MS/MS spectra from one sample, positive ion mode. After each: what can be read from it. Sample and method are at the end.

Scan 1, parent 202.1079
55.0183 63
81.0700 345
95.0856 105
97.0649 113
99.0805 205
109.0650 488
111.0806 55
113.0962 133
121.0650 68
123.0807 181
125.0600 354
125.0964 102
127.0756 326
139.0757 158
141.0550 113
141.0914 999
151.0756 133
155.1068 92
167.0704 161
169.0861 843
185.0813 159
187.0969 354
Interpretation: Ion formula C9H16NO4+; adduct and structure open. Estimated probability 0.98. RT = 52 s.
Annotated peaks: 55.0183 = C3H3O+; 81.0700 = C6H9+; 95.0856 = C7H11+; 97.0649 = C6H9O+; 99.0805 = C6H11O+; 109.0650 = C7H9O+; 111.0806 = C7H11O+; 113.0962 = C7H13O+; 121.0650 = C8H9O+; 125.0600 = C7H9O2+; 125.0964 = C8H13O+; 127.0756 = C7H11O2+; 139.0757 = C8H11O2+; 141.0550 = C7H9O3+; 141.0914 = C8H13O2+; 167.0704 = C9H11O3+; 185.0813 = C9H13O4+

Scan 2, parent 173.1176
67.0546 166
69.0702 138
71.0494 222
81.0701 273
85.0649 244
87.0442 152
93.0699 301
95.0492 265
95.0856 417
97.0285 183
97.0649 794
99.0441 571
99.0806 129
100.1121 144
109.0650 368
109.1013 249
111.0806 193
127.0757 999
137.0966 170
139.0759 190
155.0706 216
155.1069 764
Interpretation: Ion formula C9H17O3+; adduct and structure open. Estimated probability 0.99. RT = 53 s.
Annotated peaks: 67.0546 = C5H7+; 69.0702 = C5H9+; 71.0494 = C4H7O+; 81.0701 = C6H9+; 85.0649 = C5H9O+; 87.0442 = C4H7O2+; 93.0699 = C7H9+; 95.0492 = C6H7O+; 95.0856 = C7H11+; 97.0649 = C6H9O+; 99.0441 = C5H7O2+; 99.0806 = C6H11O+; 109.0650 = C7H9O+; 109.1013 = C8H13+; 111.0806 = C7H11O+; 127.0757 = C7H11O2+; 137.0966 = C9H13O+; 139.0759 = C8H11O2+; 155.1069 = C9H15O2+

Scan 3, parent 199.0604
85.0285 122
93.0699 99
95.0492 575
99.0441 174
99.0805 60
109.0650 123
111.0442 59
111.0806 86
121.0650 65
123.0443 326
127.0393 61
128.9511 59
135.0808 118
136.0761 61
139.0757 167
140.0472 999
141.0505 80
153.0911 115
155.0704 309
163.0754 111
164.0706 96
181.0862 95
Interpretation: Ion formula C9H11O5+; adduct and structure open. Estimated probability 1.00. RT = 54 s.
Annotated peaks: 85.0285 = C4H5O2+; 93.0699 = C7H9+; 95.0492 = C6H7O+; 99.0441 = C5H7O2+; 99.0805 = C6H11O+; 109.0650 = C7H9O+; 111.0442 = C6H7O2+; 111.0806 = C7H11O+; 121.0650 = C8H9O+; 123.0443 = C7H7O2+; 127.0393 = C6H7O3+; 140.0472 = C7H8O3+•; 155.0704 = C8H11O3+

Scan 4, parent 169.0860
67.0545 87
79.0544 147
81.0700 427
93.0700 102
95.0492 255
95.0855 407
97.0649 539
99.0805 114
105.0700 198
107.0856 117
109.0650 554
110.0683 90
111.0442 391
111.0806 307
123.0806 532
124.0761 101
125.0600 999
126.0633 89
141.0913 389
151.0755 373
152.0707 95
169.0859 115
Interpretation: Ion formula C9H13O3+; adduct and structure open. Estimated probability 0.99. RT = 55 s.
Annotated peaks: 67.0545 = C5H7+; 79.0544 = C6H7+; 81.0700 = C6H9+; 93.0700 = C7H9+; 95.0492 = C6H7O+; 95.0855 = C7H11+; 97.0649 = C6H9O+; 99.0805 = C6H11O+; 105.0700 = C8H9+; 107.0856 = C8H11+; 109.0650 = C7H9O+; 111.0442 = C6H7O2+; 111.0806 = C7H11O+; 125.0600 = C7H9O2+; 141.0913 = C8H13O2+; 151.0755 = C9H11O2+; 169.0859 = C9H13O3+ (precursor)

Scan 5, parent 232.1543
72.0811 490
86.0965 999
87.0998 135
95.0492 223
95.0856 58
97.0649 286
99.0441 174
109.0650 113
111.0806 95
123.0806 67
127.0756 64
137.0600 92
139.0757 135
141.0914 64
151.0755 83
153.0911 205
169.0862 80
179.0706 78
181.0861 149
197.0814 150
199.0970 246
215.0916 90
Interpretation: Ion formula C11H22NO4+; adduct and structure open. Estimated probability 0.95. RT = 56 s.
Annotated peaks: 95.0492 = C6H7O+; 95.0856 = C7H11+; 97.0649 = C6H9O+; 99.0441 = C5H7O2+; 109.0650 = C7H9O+; 111.0806 = C7H11O+; 127.0756 = C7H11O2+; 137.0600 = C8H9O2+; 139.0757 = C8H11O2+; 141.0914 = C8H13O2+; 151.0755 = C9H11O2+; 153.0911 = C9H13O2+; 169.0862 = C9H13O3+

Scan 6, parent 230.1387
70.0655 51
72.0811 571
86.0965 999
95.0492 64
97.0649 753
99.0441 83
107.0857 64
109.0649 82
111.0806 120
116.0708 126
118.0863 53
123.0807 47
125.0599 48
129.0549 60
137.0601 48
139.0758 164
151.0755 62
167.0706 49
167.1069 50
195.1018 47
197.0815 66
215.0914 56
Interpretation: Ion formula C11H20NO4+; adduct and structure open. Estimated probability 1.00. RT = 57 s.
Annotated peaks: 95.0492 = C6H7O+; 97.0649 = C6H9O+; 99.0441 = C5H7O2+; 107.0857 = C8H11+; 109.0649 = C7H9O+; 111.0806 = C7H11O+; 125.0599 = C7H9O2+; 129.0549 = C6H9O3+; 137.0601 = C8H9O2+; 139.0758 = C8H11O2+; 151.0755 = C9H11O2+; 167.0706 = C9H11O3+; 167.1069 = C10H15O2+; 195.1018 = C11H15O3+

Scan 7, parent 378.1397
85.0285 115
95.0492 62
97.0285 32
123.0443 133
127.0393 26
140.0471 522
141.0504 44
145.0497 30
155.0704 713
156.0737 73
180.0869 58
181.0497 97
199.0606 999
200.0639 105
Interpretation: Glucosyringic acid, COc1cc(C(=O)O)cc(OC)c1OC1OC(CO)C(O)C(O)C1O or a close isomer (C15H20O10, [M+NH4]+). Estimated probability 0.94. RT = 57 s.
Annotated peaks: 85.0285 = C4H5O2+; 95.0492 = C6H7O+; 123.0443 = C7H7O2+; 140.0471 = C7H8O3+•; 155.0704 = C8H11O3+; 180.0869 = C6H14NO5+; 181.0497 = C9H9O4+; 199.0606 = C9H11O5+
Candidates for C15H20O10 [M+NH4]+, with the chance of each: Glucosyringic acid, COc1cc(C(=O)O)cc(OC)c1OC1OC(CO)C(O)C(O)C1O: 0.40; Benzoic acid + 1O, 2MeO, O-Hex, COc1cc(C(=O)OC2OC(CO)C(O)C(O)C2O)cc(OC)c1O: 0.12; other: 0.48

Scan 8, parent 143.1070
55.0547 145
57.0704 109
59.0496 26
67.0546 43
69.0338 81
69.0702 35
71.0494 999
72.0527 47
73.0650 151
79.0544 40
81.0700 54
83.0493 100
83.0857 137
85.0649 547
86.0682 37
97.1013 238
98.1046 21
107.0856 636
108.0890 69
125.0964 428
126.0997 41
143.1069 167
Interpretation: Ion formula C8H15O2+; adduct and structure open. Estimated probability 1.00. RT = 59 s.
Annotated peaks: 55.0547 = C4H7+; 57.0704 = C4H9+; 67.0546 = C5H7+; 69.0338 = C4H5O+; 71.0494 = C4H7O+; 73.0650 = C4H9O+; 79.0544 = C6H7+; 81.0700 = C6H9+; 83.0493 = C5H7O+; 83.0857 = C6H11+; 85.0649 = C5H9O+; 97.1013 = C7H13+; 107.0856 = C8H11+; 125.0964 = C8H13O+; 143.1069 = C8H15O2+ (precursor)

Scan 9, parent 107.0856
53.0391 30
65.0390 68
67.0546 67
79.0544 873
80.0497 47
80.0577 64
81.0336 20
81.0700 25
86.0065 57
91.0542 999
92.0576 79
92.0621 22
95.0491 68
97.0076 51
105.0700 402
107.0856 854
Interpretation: Ion formula C8H11+; adduct and structure open. Estimated probability 1.00. RT = 61 s.
Annotated peaks: 65.0390 = C5H5+; 67.0546 = C5H7+; 79.0544 = C6H7+; 91.0542 = C7H7+; 107.0856 = C8H11+ (precursor)
Candidates for C8H12O [M+H-H2O]+, with the chance of each: 2,5-dimethylcyclohexa-2,4-dien-1-ol, CC1=CC=C(C)C(O)C1: 0.07; 1,5-dimethylcyclohexa-2,4-dien-1-ol, CC1=CC=CC(C)(O)C1: 0.06; 1,4-dimethylcyclohexa-2,4-dien-1-ol, CC1=CCC(C)(O)C=C1: 0.05; other: 0.82

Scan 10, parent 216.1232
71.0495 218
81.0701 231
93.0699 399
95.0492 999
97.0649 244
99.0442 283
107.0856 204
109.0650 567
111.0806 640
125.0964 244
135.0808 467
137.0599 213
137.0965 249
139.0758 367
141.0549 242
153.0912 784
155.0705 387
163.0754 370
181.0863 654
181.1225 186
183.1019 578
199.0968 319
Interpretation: Ion formula C10H18NO4+; adduct and structure open. Estimated probability 1.00. RT = 62 s.
Annotated peaks: 71.0495 = C4H7O+; 81.0701 = C6H9+; 93.0699 = C7H9+; 95.0492 = C6H7O+; 97.0649 = C6H9O+; 99.0442 = C5H7O2+; 107.0856 = C8H11+; 109.0650 = C7H9O+; 111.0806 = C7H11O+; 125.0964 = C8H13O+; 135.0808 = C9H11O+; 137.0599 = C8H9O2+; 137.0965 = C9H13O+; 139.0758 = C8H11O2+; 141.0549 = C7H9O3+; 153.0912 = C9H13O2+; 155.0705 = C8H11O3+; 163.0754 = C10H11O2+; 181.0863 = C10H13O3+; 199.0968 = C10H15O4+

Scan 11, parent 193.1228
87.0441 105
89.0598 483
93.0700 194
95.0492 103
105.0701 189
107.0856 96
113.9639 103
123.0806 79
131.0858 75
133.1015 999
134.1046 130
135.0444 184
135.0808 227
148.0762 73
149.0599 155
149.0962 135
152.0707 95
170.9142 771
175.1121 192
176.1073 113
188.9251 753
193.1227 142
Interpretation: Likely formula C12H16O2 ([M+H]+, ion C12H17O2+). Estimated probability 0.91. RT = 64 s.
Annotated peaks: 87.0441 = C4H7O2+; 93.0700 = C7H9+; 95.0492 = C6H7O+; 105.0701 = C8H9+; 107.0856 = C8H11+; 131.0858 = C10H11+; 133.1015 = C10H13+; 135.0444 = C8H7O2+; 135.0808 = C9H11O+; 149.0599 = C9H9O2+; 149.0962 = C10H13O+; 175.1121 = C12H15O+; 193.1227 = C12H17O2+ (precursor)

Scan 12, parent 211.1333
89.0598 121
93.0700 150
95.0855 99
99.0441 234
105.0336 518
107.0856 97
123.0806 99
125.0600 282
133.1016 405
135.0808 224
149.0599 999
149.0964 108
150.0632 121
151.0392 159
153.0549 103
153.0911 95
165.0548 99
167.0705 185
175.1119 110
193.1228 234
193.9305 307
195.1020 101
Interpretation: Likely formula C12H18O3 ([M+H]+, ion C12H19O3+). Estimated probability 1.00. RT = 64 s.
Annotated peaks: 93.0700 = C7H9+; 95.0855 = C7H11+; 99.0441 = C5H7O2+; 105.0336 = C7H5O+; 107.0856 = C8H11+; 125.0600 = C7H9O2+; 133.1016 = C10H13+; 135.0808 = C9H11O+; 149.0599 = C9H9O2+; 149.0964 = C10H13O+; 153.0549 = C8H9O3+; 153.0911 = C9H13O2+; 167.0705 = C9H11O3+; 175.1119 = C12H15O+; 193.1228 = C12H17O2+; 195.1020 = C11H15O3+
Candidates for C12H18O3 [M+H]+, with the chance of each: Jasmonic acid, CCC=CCC1C(=O)CCC1CC(=O)O: 0.16; other: 0.84

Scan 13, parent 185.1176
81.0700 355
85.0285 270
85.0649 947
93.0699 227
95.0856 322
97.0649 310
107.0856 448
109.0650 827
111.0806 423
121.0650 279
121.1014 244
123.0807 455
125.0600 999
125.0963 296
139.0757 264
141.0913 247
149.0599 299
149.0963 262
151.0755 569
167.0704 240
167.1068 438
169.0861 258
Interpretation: Ion formula C10H17O3+; adduct and structure open. Estimated probability 0.94. RT = 66 s.
Annotated peaks: 81.0700 = C6H9+; 85.0285 = C4H5O2+; 85.0649 = C5H9O+; 93.0699 = C7H9+; 95.0856 = C7H11+; 97.0649 = C6H9O+; 107.0856 = C8H11+; 109.0650 = C7H9O+; 111.0806 = C7H11O+; 121.0650 = C8H9O+; 121.1014 = C9H13+; 125.0600 = C7H9O2+; 125.0963 = C8H13O+; 139.0757 = C8H11O2+; 141.0913 = C8H13O2+; 149.0963 = C10H13O+; 151.0755 = C9H11O2+; 167.1068 = C10H15O2+; 169.0861 = C9H13O3+

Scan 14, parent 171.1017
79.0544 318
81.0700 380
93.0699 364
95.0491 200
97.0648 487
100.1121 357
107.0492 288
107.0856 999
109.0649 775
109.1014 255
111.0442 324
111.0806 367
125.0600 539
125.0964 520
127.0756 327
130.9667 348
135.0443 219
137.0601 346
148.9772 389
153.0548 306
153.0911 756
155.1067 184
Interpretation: Likely formula C9H14O3 ([M+H]+, ion C9H15O3+). Estimated probability 0.95. RT = 67 s.
Annotated peaks: 79.0544 = C6H7+; 81.0700 = C6H9+; 93.0699 = C7H9+; 95.0491 = C6H7O+; 97.0648 = C6H9O+; 107.0492 = C7H7O+; 107.0856 = C8H11+; 109.0649 = C7H9O+; 109.1014 = C8H13+; 111.0442 = C6H7O2+; 111.0806 = C7H11O+; 125.0600 = C7H9O2+; 125.0964 = C8H13O+; 127.0756 = C7H11O2+; 137.0601 = C8H9O2+; 153.0911 = C9H13O2+

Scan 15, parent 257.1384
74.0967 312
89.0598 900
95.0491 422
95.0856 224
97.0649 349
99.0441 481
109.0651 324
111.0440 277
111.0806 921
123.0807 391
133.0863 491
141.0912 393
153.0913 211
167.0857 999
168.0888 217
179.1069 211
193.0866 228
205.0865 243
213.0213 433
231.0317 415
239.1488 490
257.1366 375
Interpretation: Likely formula C13H20O5 ([M+H]+, ion C13H21O5+). Estimated probability 0.92. RT = 68 s.
Annotated peaks: 89.0598 = C4H9O2+; 95.0491 = C6H7O+; 95.0856 = C7H11+; 97.0649 = C6H9O+; 99.0441 = C5H7O2+; 109.0651 = C7H9O+; 111.0440 = C6H7O2+; 111.0806 = C7H11O+; 133.0863 = C6H13O3+; 141.0912 = C8H13O2+; 153.0913 = C9H13O2+; 167.0857 = C13H11+; 179.1069 = C11H15O2+; 193.0866 = C11H13O3+; 205.0865 = C12H13O3+; 257.1366 = C13H21O5+ (precursor)

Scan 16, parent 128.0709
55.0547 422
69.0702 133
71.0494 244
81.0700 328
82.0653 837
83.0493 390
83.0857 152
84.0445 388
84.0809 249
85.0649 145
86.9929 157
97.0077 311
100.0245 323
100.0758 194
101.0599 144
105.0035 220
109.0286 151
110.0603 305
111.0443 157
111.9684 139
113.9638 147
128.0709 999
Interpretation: Ion formula C6H10NO2+; adduct and structure open. Estimated probability 0.98. RT = 69 s.
Annotated peaks: 55.0547 = C4H7+; 69.0702 = C5H9+; 71.0494 = C4H7O+; 82.0653 = C5H8N+; 83.0493 = C5H7O+; 84.0445 = C4H6NO+; 84.0809 = C5H10N+; 85.0649 = C5H9O+; 100.0758 = C5H10NO+; 101.0599 = C5H9O2+; 110.0603 = C6H8NO+; 111.0443 = C6H7O2+; 128.0709 = C6H10NO2+ (precursor)

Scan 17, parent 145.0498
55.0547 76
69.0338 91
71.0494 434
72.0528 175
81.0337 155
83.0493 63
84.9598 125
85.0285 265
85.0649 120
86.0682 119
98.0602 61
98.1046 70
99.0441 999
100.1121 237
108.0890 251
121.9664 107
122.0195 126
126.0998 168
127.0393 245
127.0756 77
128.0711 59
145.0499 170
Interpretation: Ion formula C6H9O4+; adduct and structure open. Estimated probability 1.00. RT = 71 s.
Annotated peaks: 55.0547 = C4H7+; 69.0338 = C4H5O+; 71.0494 = C4H7O+; 81.0337 = C5H5O+; 83.0493 = C5H7O+; 85.0285 = C4H5O2+; 99.0441 = C5H7O2+; 127.0393 = C6H7O3+; 145.0499 = C6H9O4+ (precursor)

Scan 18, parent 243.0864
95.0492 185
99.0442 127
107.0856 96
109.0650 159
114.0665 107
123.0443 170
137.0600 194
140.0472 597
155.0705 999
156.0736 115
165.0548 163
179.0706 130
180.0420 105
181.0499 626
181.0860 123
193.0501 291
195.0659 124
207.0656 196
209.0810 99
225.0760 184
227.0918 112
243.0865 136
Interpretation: Likely formula C11H14O6 ([M+H]+, ion C11H15O6+). Estimated probability 0.94. RT = 71 s.
Annotated peaks: 95.0492 = C6H7O+; 99.0442 = C5H7O2+; 107.0856 = C8H11+; 109.0650 = C7H9O+; 123.0443 = C7H7O2+; 137.0600 = C8H9O2+; 140.0472 = C7H8O3+•; 155.0705 = C8H11O3+; 165.0548 = C9H9O3+; 179.0706 = C10H11O3+; 180.0420 = C9H8O4+•; 181.0499 = C9H9O4+; 181.0860 = C10H13O3+; 193.0501 = C10H9O4+; 195.0659 = C10H11O4+; 207.0656 = C11H11O4+; 225.0760 = C11H13O5+; 243.0865 = C11H15O6+ (precursor)
Candidates for C11H14O6 [M+H]+, with the chance of each: 2,3-dihydroxy-1-(4-hydroxy-3,5-dimethoxyphenyl)propan-1-one, COc1cc(C(=O)C(O)CO)cc(OC)c1O: 0.48; methyl 2-hydroxy-2-(4-hydroxy-3,5-dimethoxyphenyl)acetate, COC(=O)C(O)c1cc(OC)c(O)c(OC)c1: 0.04; other: 0.48

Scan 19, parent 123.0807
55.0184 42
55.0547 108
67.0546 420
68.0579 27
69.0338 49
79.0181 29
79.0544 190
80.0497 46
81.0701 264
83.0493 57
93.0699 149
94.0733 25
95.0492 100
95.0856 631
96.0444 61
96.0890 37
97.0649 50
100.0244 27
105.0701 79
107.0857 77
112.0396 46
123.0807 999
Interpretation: Ion formula C8H11O+; adduct and structure open. Estimated probability 1.00. RT = 75 s.
Annotated peaks: 55.0184 = C3H3O+; 55.0547 = C4H7+; 67.0546 = C5H7+; 69.0338 = C4H5O+; 79.0181 = C5H3O+; 79.0544 = C6H7+; 81.0701 = C6H9+; 83.0493 = C5H7O+; 93.0699 = C7H9+; 95.0492 = C6H7O+; 95.0856 = C7H11+; 97.0649 = C6H9O+; 105.0701 = C8H9+

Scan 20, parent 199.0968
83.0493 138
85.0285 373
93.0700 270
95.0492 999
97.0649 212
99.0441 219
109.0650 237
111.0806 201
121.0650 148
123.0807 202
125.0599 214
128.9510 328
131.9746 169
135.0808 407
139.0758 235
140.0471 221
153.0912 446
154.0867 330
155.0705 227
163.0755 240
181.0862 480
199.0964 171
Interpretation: Ion formula C10H15O4+; adduct and structure open. Estimated probability 1.00. RT = 76 s.
Annotated peaks: 83.0493 = C5H7O+; 85.0285 = C4H5O2+; 93.0700 = C7H9+; 95.0492 = C6H7O+; 97.0649 = C6H9O+; 99.0441 = C5H7O2+; 109.0650 = C7H9O+; 111.0806 = C7H11O+; 121.0650 = C8H9O+; 125.0599 = C7H9O2+; 135.0808 = C9H11O+; 139.0758 = C8H11O2+; 140.0471 = C7H8O3+•; 153.0912 = C9H13O2+; 155.0705 = C8H11O3+; 163.0755 = C10H11O2+; 181.0862 = C10H13O3+; 199.0964 = C10H15O4+ (precursor)

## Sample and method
Sample origin: Homo sapiens
MS platform: Q Exactive
Study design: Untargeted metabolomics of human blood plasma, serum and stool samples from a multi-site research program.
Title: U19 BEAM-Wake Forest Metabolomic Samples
Tags: Serum, Plasma, Fecal
